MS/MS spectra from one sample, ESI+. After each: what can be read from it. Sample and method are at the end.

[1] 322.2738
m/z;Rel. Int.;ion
55.0548;0.18;C4H7+
57.0706;0.24;C4H9+
60.0450;1.00;C2H6NO+
67.0548;0.51;C5H7+
69.0705;0.30;C5H9+
81.0704;0.70;C6H9+
83.0860;0.19;C6H11+
93.0704;0.18;C7H9+
95.0859;0.68;C7H11+
97.1014;0.15;C7H13+
107.0859;0.16;C8H11+
109.1015;0.37;C8H13+
119.0858;0.16;C9H11+
121.1013;0.20;
123.1162;0.14;
133.1012;0.15;
135.1169;0.15;
147.1167;0.14;
191.1791;0.17;C14H23+
245.2253;0.14;
263.2368;0.16;C18H31O+ (C2H5NO lost)
322.2716;0.20;C20H36NO2+ precursor
Call: The ion is C20H36NO2+. Eluted at 547 s.

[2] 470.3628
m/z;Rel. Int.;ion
57.0705;0.17;C4H9+
60.0451;0.32;C2H6NO+
69.0704;0.41;C5H9+
74.0970;1.00;C4H12N+
81.0703;0.26;C6H9+
83.0861;0.20;C6H11+
93.0705;0.14;C7H9+
95.0858;0.26;C7H11+
107.0857;0.25;C8H11+
109.1011;0.19;C8H13+
119.0854;0.15;C9H11+
121.1009;0.18;
133.1017;0.14;
135.1169;0.14;
147.1167;0.13;
159.1170;0.15;
171.1169;0.14;C13H15+
251.1791;0.17;C19H23+
360.2509;0.15;
375.3045;0.13;C28H39+ (C2H9NO3 lost)
393.3137;0.14;
411.3239;0.31;
Call: The ion is C30H48NO3+. Eluted at 545 s.

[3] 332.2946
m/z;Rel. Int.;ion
60.0451;0.67;C2H6NO+
69.0705;0.34;C5H9+
72.0451;0.30;C3H6NO+
81.0704;0.61;C6H9+
93.0702;0.41;C7H9+
95.0860;0.85;C7H11+
107.0859;0.53;C8H11+
109.1014;0.70;C8H13+
121.1013;0.72;
123.1170;0.45;
133.1012;0.70;
135.1169;0.42;
140.1071;0.58;C8H14NO+
149.1323;0.60;C11H17+
161.1326;0.33;C12H17+
163.1484;0.47;C12H19+
191.1793;0.77;C14H23+
217.1952;0.45;C16H25+
257.2256;0.33;C19H29+ (C3H9NO lost)
276.2319;0.37;C18H30NO+ (C4H8 lost)
299.2002;0.38;
332.2946;1.00;C22H38NO+ precursor
Call: The ion is C22H38NO+. Eluted at 556 s.

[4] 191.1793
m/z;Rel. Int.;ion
55.0548;0.09;C4H7+
57.0707;0.10;C4H9+
69.0705;0.29;C5H9+
81.0703;0.18;C6H9+
83.0860;0.16;C6H11+
93.0703;0.30;C7H9+ (C7H14 lost)
95.0859;0.58;C7H11+ (C7H12 lost)
105.0702;0.10;C8H9+ (C6H14 lost)
107.0859;0.43;C8H11+ (C6H12 lost)
109.1014;0.55;C8H13+ (C6H10 lost)
119.0854;0.09;C9H11+ (C5H12 lost)
121.1013;0.56;
133.1012;0.14;
135.0440;0.15;
135.1168;0.79;
137.0961;0.15;
139.9819;0.09;
141.9701;0.10;
147.1167;0.13;
149.1323;0.36;C11H17+ (C3H6 lost)
167.9776;0.12;
191.1793;1.00;C14H23+ precursor
Call: The ion is C14H23+. Eluted at 547 s.

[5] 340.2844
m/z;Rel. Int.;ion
55.0549;0.10;C4H7+
57.0706;0.11;C4H9+
60.0451;1.00;C2H6NO+
67.0548;0.12;C5H7+
69.0705;0.23;C5H9+
71.0861;0.05;C5H11+
81.0704;0.19;C6H9+
83.0860;0.20;C6H11+
93.0703;0.06;C7H9+
95.0859;0.19;C7H11+
97.1016;0.18;C7H13+
107.0859;0.06;C8H11+
109.1015;0.11;C8H13+
111.1171;0.07;C8H15+
119.0856;0.06;C9H11+
121.1013;0.06;
123.1170;0.06;
133.1012;0.08;
147.1168;0.07;
161.1324;0.06;C12H17+
245.2263;0.09;C18H29+ (C2H9NO3 lost)
263.2367;0.07;C18H31O+ (C2H7NO2 lost)
Call: The ion is C20H38NO3+. Eluted at 550 s.

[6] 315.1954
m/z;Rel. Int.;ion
81.0704;0.12;C6H9+
95.0860;0.15;C7H11+
107.0858;0.15;C8H11+
109.1015;0.20;C8H13+
119.0860;0.11;C9H11+
121.1014;0.12;
133.1014;0.16;
145.1014;0.11;
147.0804;0.22;C10H11O+
147.1168;0.15;
149.0963;0.20;C10H13O+
159.1170;0.11;
161.0962;0.12;C11H13O+
187.1117;1.00;C13H15O+
188.1149;0.15;
199.1119;0.14;C14H15O+
213.1275;0.15;C15H17O+
227.1425;0.14;C16H19O+ (C4H8O2 lost)
255.2107;0.22;
269.1898;0.30;C19H25O+ (CH2O2 lost)
271.2050;0.15;C19H27O+ (CO2 lost)
315.1949;0.62;C20H27O3+ precursor
Call: The ion is C20H27O3+. Class: Prenol lipids. Eluted at 554 s.

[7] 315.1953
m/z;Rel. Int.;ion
81.0705;0.23;C6H9+
95.0860;0.31;C7H11+
105.0702;0.18;C8H9+
107.0858;0.17;C8H11+
109.1014;0.88;C8H13+
117.0701;0.17;C9H9+
123.1170;0.46;
131.0856;0.56;
133.1012;1.00;
145.1014;0.15;
147.0805;0.22;C10H11O+
147.1168;0.31;
149.0961;0.24;C10H13O+
159.1168;0.29;
173.1324;0.65;
185.1327;0.22;C14H17+
187.1117;0.67;C13H15O+
199.1479;0.23;C15H19+
255.2104;0.48;
269.1898;0.24;C19H25O+ (CH2O2 lost)
271.2053;0.22;C19H27O+ (CO2 lost)
315.1944;0.44;C20H27O3+ precursor
Call: The ion is C20H27O3+. Class: Prenol lipids. Eluted at 548 s.

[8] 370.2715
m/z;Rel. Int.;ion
57.0705;0.03;C4H9+
60.0451;0.01;C2H6NO+
69.0704;0.01;C5H9+
74.0970;0.23;C4H12N+
81.0703;0.02;C6H9+
83.0860;0.01;C6H11+
95.0859;0.02;C7H11+
109.1015;0.01;C8H13+
121.1015;0.01;
123.1172;0.01;
133.1012;0.01;
189.1280;0.01;C13H17O+
191.1790;0.01;C14H23+
370.2712;1.00;C22H37NNaO2+ precursor
Call: The ion is C22H37NNaO2+. This ion alone may not settle the call. Eluted at 557 s.

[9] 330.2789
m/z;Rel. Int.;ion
60.0451;0.67;C2H6NO+
69.0705;0.37;C5H9+
72.0450;0.27;C3H6NO+
81.0704;0.97;C6H9+
93.0703;0.41;C7H9+
95.0859;1.00;C7H11+
105.0701;0.43;C8H9+
107.0858;0.59;C8H11+
109.1014;0.99;C8H13+
119.0857;0.69;C9H11+
121.1013;0.61;
123.1170;0.43;
133.1012;0.55;
135.1168;0.57;
137.1324;0.37;C10H17+
140.1069;0.63;C8H14NO+
147.1167;0.78;
149.1324;0.71;C11H17+
163.1480;0.71;C12H19+
191.1794;0.54;C14H23+
271.2411;0.34;
330.2779;0.78;C22H36NO+ precursor
Call: The ion is C22H36NO+. Class: Prenol lipids. Eluted at 547 s.

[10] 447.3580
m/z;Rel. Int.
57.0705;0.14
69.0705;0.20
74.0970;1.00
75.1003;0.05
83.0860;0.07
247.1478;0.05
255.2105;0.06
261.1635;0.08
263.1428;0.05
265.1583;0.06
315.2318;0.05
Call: Unknown. Eluted at 550 s.

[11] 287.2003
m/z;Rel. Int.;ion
69.0705;0.34;C5H9+
71.0498;0.37;C4H7O+
81.0704;0.70;C6H9+
93.0702;0.42;C7H9+
95.0860;0.75;C7H11+
105.0703;0.40;C8H9+
107.0857;0.61;C8H11+
109.1014;0.76;C8H13+
119.0859;0.48;C9H11+
121.1015;0.50;
123.1169;1.00;
131.0859;0.36;
133.1014;0.47;
135.1171;0.35;
145.1015;0.48;
147.1169;0.42;
149.0963;0.72;C10H13O+
159.1164;0.48;
161.0962;0.31;C11H13O+
161.1331;0.32;C12H17+
173.1324;0.38;
287.1994;0.85;C19H27O2+ precursor
Call: The ion is C19H27O2+. Eluted at 546 s.

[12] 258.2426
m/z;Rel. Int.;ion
57.0706;0.26;C4H9+
62.0606;0.15;C2H8NO+
69.0705;0.13;C5H9+
71.0861;0.14;C5H11+
72.0449;0.17;C3H6NO+
81.0704;0.19;C6H9+
93.0703;0.15;C7H9+
95.0859;0.19;C7H11+
107.0857;0.15;C8H11+
109.1013;0.14;C8H13+
119.0855;0.15;C9H11+
121.1012;0.15;
133.1010;0.16;
145.1011;0.19;
159.1169;0.19;
173.1319;0.21;
199.1480;0.14;
201.1642;0.19;
230.2479;1.00;C14H32NO+ (CO lost)
231.2504;0.19;
240.2314;0.33;C15H30NO+ (H2O lost)
258.2441;0.25;C15H32NO2+ precursor
Call: The ion is C15H32NO2+. Eluted at 549 s.

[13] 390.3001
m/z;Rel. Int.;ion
57.0705;0.11;C4H9+
60.0451;0.06;C2H6NO+
74.0970;1.00;C4H12N+
75.1002;0.04;
81.0705;0.05;C6H9+
95.0859;0.06;C7H11+
109.1015;0.05;C8H13+
121.1014;0.04;
140.1067;0.04;C8H14NO+
149.1326;0.06;C11H17+
163.1481;0.04;C12H19+
191.1793;0.08;C14H23+
332.2944;0.18;C22H38NO+ (C2H2O2 lost)
333.2975;0.04;
Call: The ion is C24H40NO3+. Eluted at 556 s.

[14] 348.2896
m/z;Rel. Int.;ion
57.0704;0.19;C4H9+
60.0451;0.28;C2H6NO+
69.0705;0.20;C5H9+
74.0970;1.00;C4H12N+
81.0703;0.24;C6H9+
83.0857;0.12;C6H11+
93.0703;0.19;C7H9+
95.0860;0.42;C7H11+
107.0858;0.26;C8H11+
109.1015;0.33;C8H13+
119.0855;0.16;C9H11+
121.1016;0.22;
123.1164;0.14;
135.1165;0.19;
145.1008;0.14;
147.1163;0.15;
149.1321;0.12;C11H17+
159.1162;0.16;
161.1317;0.12;C12H17+
173.1326;0.12;
191.1795;0.57;C14H23+
289.2519;0.16;C20H33O+ (C2H5NO lost)
Call: The ion is C22H38NO2+. Eluted at 549 s.

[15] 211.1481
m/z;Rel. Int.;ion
69.0704;0.05;C5H9+
73.0291;0.05;
81.0704;0.10;C6H9+
83.0859;0.04;C6H11+
95.0860;0.08;C7H11+
117.0702;0.07;C9H9+ (C7H10 lost)
123.0805;0.07;
129.0695;0.07;C10H9+ (C6H10 lost)
131.0857;0.15;
141.0698;0.12;C11H9+ (C5H10 lost)
143.0855;0.09;C11H11+ (C5H8 lost)
145.1016;0.03;
153.0911;0.07;
155.0854;0.68;C12H11+ (C4H8 lost)
156.0892;0.10;
157.1019;0.06;C12H13+ (C4H6 lost)
169.1011;0.42;C13H13+ (C3H6 lost)
170.1054;0.07;
171.0806;0.03;
171.1171;0.05;C13H15+ (C3H4 lost)
183.1169;0.11;C14H15+ (C2H4 lost)
211.1483;1.00;C16H19+ precursor
Call: The ion is C16H19+. Eluted at 555 s.

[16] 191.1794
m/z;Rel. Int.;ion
55.0549;0.07;C4H7+
57.0707;0.09;C4H9+
67.0549;0.07;C5H7+
69.0704;0.30;C5H9+
79.0548;0.07;C6H7+
81.0703;0.12;C6H9+
83.0859;0.17;C6H11+
93.0703;0.28;C7H9+ (C7H14 lost)
95.0859;0.69;C7H11+ (C7H12 lost)
97.1012;0.08;C7H13+ (C7H10 lost)
107.0858;0.40;C8H11+ (C6H12 lost)
109.1014;0.58;C8H13+ (C6H10 lost)
121.1013;0.56;
123.1168;0.08;
135.0441;0.10;
135.1167;0.73;
136.1202;0.08;
137.0965;0.07;
147.1170;0.08;
149.1324;0.34;C11H17+ (C3H6 lost)
167.9766;0.07;
191.1793;1.00;C14H23+ precursor
Call: The ion is C14H23+. Eluted at 553 s.

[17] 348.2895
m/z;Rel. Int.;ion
60.0450;0.22;C2H6NO+
81.0704;0.22;C6H9+
95.0859;0.40;C7H11+
96.0812;0.22;C6H10N+
107.0859;0.21;C8H11+
109.1014;0.41;C8H13+
114.0916;0.16;C6H12NO+
119.0857;0.23;C9H11+
121.1013;0.30;
123.1169;0.19;
133.1012;0.26;
135.1168;0.34;
140.1069;0.15;C8H14NO+
147.1168;0.66;
149.1324;0.26;C11H17+
161.1325;0.29;C12H17+
163.1481;0.33;C12H19+
175.1480;0.19;C13H19+
191.1793;1.00;C14H23+
192.1829;0.18;
271.2417;0.40;C20H31+ (C2H7NO2 lost)
330.2788;0.30;C22H36NO+ (H2O lost)
Call: The ion is C22H38NO2+. Eluted at 557 s.

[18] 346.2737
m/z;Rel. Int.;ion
60.0450;0.98;C2H6NO+
69.0703;0.41;C5H9+
74.0970;0.61;C4H12N+
81.0704;0.80;C6H9+
93.0703;0.44;C7H9+
95.0859;1.00;C7H11+
105.0702;0.34;C8H9+
107.0859;0.67;C8H11+
109.1015;0.74;C8H13+
119.0858;0.54;C9H11+
121.1013;0.60;
123.1171;0.46;
133.1011;0.58;
135.1168;0.49;
145.1011;0.34;
147.1173;0.41;
159.1163;0.37;
161.1324;0.36;C12H17+
191.1794;0.71;C14H23+
269.2255;0.40;C20H29+ (C2H7NO2 lost)
287.2358;0.33;
346.2755;0.57;C22H36NO2+ precursor
Call: The ion is C22H36NO2+. Class: Prenol lipids. Eluted at 543 s.

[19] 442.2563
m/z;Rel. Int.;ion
57.0704;0.04;C4H9+
60.0450;0.08;C2H6NO+
69.0706;0.04;C5H9+
74.0969;0.18;C4H12N+
81.0702;0.07;C6H9+
93.0702;0.04;C7H9+
95.0859;0.08;C7H11+
105.0702;0.03;C8H9+
107.0859;0.06;C8H11+
109.1016;0.06;C8H13+
119.0854;0.03;C9H11+
121.1013;0.06;
123.1172;0.03;
133.1012;0.07;
135.1168;0.05;
147.1170;0.06;
161.1322;0.03;C12H17+
173.1322;0.03;
328.2629;0.21;C22H34NO+
329.2664;0.06;
330.2779;0.04;
442.2559;1.00;C24H37NNaO5+ precursor
Call: The ion is C24H37NNaO5+. This ion alone may not settle the call. Eluted at 549 s.

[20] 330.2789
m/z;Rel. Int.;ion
60.0451;0.47;C2H6NO+
69.0705;0.29;C5H9+
81.0704;0.52;C6H9+
93.0703;0.29;C7H9+
95.0859;0.72;C7H11+
105.0701;0.33;C8H9+
107.0858;0.47;C8H11+
109.1014;0.79;C8H13+
114.0915;0.31;C6H12NO+
119.0857;0.54;C9H11+
121.1013;0.49;
123.1170;0.41;
133.1012;0.57;
135.1168;0.46;
140.1069;0.29;C8H14NO+
147.1168;1.00;
149.1325;0.42;C11H17+
161.1324;0.57;C12H17+
163.1481;0.63;C12H19+
175.1480;0.38;C13H19+
271.2417;0.67;C20H31+ (C2H5NO lost)
330.2788;0.62;C22H36NO+ precursor
Call: The ion is C22H36NO+. Class: Prenol lipids. Eluted at 556 s.

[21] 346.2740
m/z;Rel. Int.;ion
60.0451;0.27;C2H6NO+
69.0705;0.27;C5H9+
81.0704;0.88;C6H9+
84.0813;0.88;C5H10N+
93.0703;0.44;C7H9+
95.0859;0.50;C7H11+
107.0858;0.33;C8H11+
109.1014;0.27;C8H13+
111.0807;0.21;C7H11O+
121.1013;0.34;
126.0914;1.00;C7H12NO+
128.1071;0.21;C7H14NO+
133.1011;0.22;
159.1167;0.21;
173.1324;0.26;
177.1636;0.25;C13H21+
201.1639;0.22;C15H21+
269.2260;0.61;C20H29+ (C2H7NO2 lost)
275.2369;0.22;C19H31O+ (C3H5NO lost)
287.2363;0.69;C20H31O+ (C2H5NO lost)
328.2635;0.28;C22H34NO+ (H2O lost)
346.2745;0.50;C22H36NO2+ precursor
Call: The ion is C22H36NO2+. Eluted at 551 s.

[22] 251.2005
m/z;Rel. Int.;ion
69.0705;0.09;C5H9+
81.0704;0.14;C6H9+
83.0861;0.06;C6H11+
93.0702;0.06;C7H9+
95.0859;0.30;C7H11+
97.1015;0.05;C7H13+
107.0858;0.11;C8H11+
109.1014;0.26;C8H13+
119.0856;0.07;C9H11+
121.1014;0.15;
123.1170;0.10;
135.1168;0.13;
137.1325;0.11;C10H17+
145.1011;0.04;
159.1168;0.05;
189.1636;0.07;C14H21+ (C2H6O2 lost)
191.1793;1.00;C14H23+ (C2H4O2 lost)
192.1828;0.17;
209.1323;0.05;
215.1793;0.10;C16H23+ (2 H2O lost)
233.1900;0.15;C16H25O+ (H2O lost)
251.2003;0.13;C16H27O2+ precursor
Call: C16H27O2+; most likely C16H26O2 as [M+H]+. No structure assigned. Eluted at 552 s.
Possible structures for C16H26O2 [M+H]+ (probability): Sclareolide, CC1(C)CCCC2(C)C1CCC1(C)OC(=O)CC12 38%; CC1CCC2C(C)(C)CCCC23CC(=O)OC13C 4%; CC1CC2C(C)(C)CCCC2(C)C2CC(=O)OC12 4%; CC1CCCC2(C)C1CCC(C)C21CCC(=O)O1 3%; none of these 51%

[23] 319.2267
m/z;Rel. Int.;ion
67.0549;0.14;C5H7+
69.0705;0.15;C5H9+
81.0704;0.29;C6H9+
93.0703;0.13;C7H9+
95.0859;0.23;C7H11+
107.0859;0.16;C8H11+
109.1015;0.35;C8H13+
121.1014;0.11;
123.1170;0.24;
133.1013;0.16;
147.1168;0.18;
149.0963;0.11;C10H13O+
165.1275;0.11;C11H17O+
199.1480;0.32;C15H19+
217.1586;0.75;C15H21O+
218.1620;0.13;
255.2109;0.29;C19H27+ (CH2O2 + H2O lost)
263.1640;1.00;C16H23O3+ (C4H8 lost)
264.1675;0.21;
273.2207;0.26;C19H29O+ (CH2O2 lost)
301.2160;0.12;C20H29O2+ (H2O lost)
319.2266;0.69;C20H31O3+ precursor
Call: The ion is C20H31O3+. Class: Prenol lipids. Eluted at 552 s.

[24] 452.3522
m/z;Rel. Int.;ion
57.0706;0.33;C4H9+
60.0450;0.25;C2H6NO+
69.0705;0.97;C5H9+
74.0970;0.82;C4H12N+
81.0704;0.24;C6H9+
83.0860;0.35;C6H11+
95.0860;0.22;C7H11+
107.0860;0.13;C8H11+
109.1015;0.20;C8H13+
121.1013;0.13;
125.1325;0.15;C9H17+
155.0854;0.15;C12H11+
157.1010;0.23;C12H13+
249.1637;0.22;C19H21+
250.1703;0.20;
251.1787;0.27;C19H23+
267.1744;0.13;C19H23O+
339.1930;0.16;
375.3043;1.00;C28H39+ (C2H7NO2 lost)
376.3075;0.34;
377.3194;0.48;C28H41+ (C2H5NO2 lost)
410.1933;0.43;
Call: The ion is C30H46NO2+. This ion alone may not settle the call. Eluted at 548 s.

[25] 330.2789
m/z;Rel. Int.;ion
60.0450;0.62;C2H6NO+
69.0706;0.39;C5H9+
81.0704;0.87;C6H9+
93.0703;0.51;C7H9+
95.0860;0.99;C7H11+
105.0701;0.43;C8H9+
107.0858;0.72;C8H11+
109.1014;1.00;C8H13+
119.0857;0.66;C9H11+
121.1011;0.71;
123.1170;0.57;
133.1013;0.78;
135.1169;0.55;
147.1169;0.70;
149.1327;0.60;C11H17+
161.1331;0.43;C12H17+
163.1483;0.65;C12H19+
191.1795;0.42;C14H23+
203.1065;0.84;
271.2418;0.55;C20H31+ (C2H5NO lost)
285.1849;0.39;
330.2787;0.73;C22H36NO+ precursor
Call: The ion is C22H36NO+. Eluted at 562 s.

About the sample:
Source given for the study: environmental samples
MS platform: Q Exactive HF
Preparation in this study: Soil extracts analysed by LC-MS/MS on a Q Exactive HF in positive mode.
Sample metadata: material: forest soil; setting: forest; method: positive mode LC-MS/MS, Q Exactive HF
Title: Tuebingen Forest Soil Meta-Metabolome
